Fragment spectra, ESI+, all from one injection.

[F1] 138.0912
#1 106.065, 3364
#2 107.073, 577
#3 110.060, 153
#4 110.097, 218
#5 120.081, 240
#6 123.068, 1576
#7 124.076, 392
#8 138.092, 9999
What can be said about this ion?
C8H12NO+; most likely C8H11NO as [M+H]+. No structure assigned. tR 14.0 min.
Ranked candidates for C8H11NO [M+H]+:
2-Methoxy-5-methylaniline, COc1ccc(C)cc1N: 0.22
4-methoxy-3-methylaniline, COc1ccc(N)cc1C: 0.16
4-Methoxy-2-methylaniline, COc1ccc(N)c(C)c1: 0.12
something else: 0.50
Peak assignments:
106.065: C7H8N+ (CH4O lost)
107.073: C7H9N+•
110.060: C6H8NO+ (C2H4 lost)
110.097: C7H12N+ (CO lost)
120.081: C8H10N+ (H2O lost)
123.068: C7H9NO+•
124.076: C7H10NO+ (CH2 lost)
138.092: precursor

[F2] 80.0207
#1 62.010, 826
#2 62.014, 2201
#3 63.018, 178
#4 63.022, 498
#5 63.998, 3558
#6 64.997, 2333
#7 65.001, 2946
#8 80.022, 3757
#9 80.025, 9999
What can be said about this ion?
No confident match or formula. tR 13.9 min.

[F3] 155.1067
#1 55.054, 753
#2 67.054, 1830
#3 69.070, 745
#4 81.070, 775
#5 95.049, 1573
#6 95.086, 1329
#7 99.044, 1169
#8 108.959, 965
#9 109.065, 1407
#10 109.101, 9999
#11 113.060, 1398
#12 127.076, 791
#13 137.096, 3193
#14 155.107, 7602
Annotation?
C9H15O2+; most likely C9H14O2 as [M+H]+. No structure assigned. tR 14.1 min.
Peak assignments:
55.054: C4H7+ (C5H8O2 lost)
67.054: C5H7+ (C4H8O2 lost)
69.070: C5H9+ (C4H6O2 lost)
81.070: C6H9+ (C3H6O2 lost)
95.049: C6H7O+ (C3H8O lost)
95.086: C7H11+ (C2H4O2 lost)
99.044: C5H7O2+ (C4H8 lost)
109.065: C7H9O+ (C2H6O lost)
109.101: C8H13+ (CH2O2 lost)
113.060: C6H9O2+ (C3H6 lost)
127.076: C7H11O2+ (C2H4 lost)
137.096: C9H13O+ (H2O lost)
155.107: precursor

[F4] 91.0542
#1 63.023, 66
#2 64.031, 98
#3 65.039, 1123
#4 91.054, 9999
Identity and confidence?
Composition C7H7+; not identified further. tR 14.0 min.
Peak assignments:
63.023: C5H3+ (C2H4 lost)
65.039: C5H5+ (C2H2 lost)
91.054: precursor

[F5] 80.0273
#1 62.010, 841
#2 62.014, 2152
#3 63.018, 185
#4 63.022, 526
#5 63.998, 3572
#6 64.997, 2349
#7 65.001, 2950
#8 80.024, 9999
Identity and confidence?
No annotation. tR 13.9 min.

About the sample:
MS platform: Q Exactive HF
Extract: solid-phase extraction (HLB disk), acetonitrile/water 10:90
Setting: river, Luxembourg monitoring
Material: river surface water
Method: LC-HRMS Q Exactive HF, positive mode
Study: Occurrence and Distribution of Pharmaceuticals and their Transformation Products in Luxembourgish Surface
Repository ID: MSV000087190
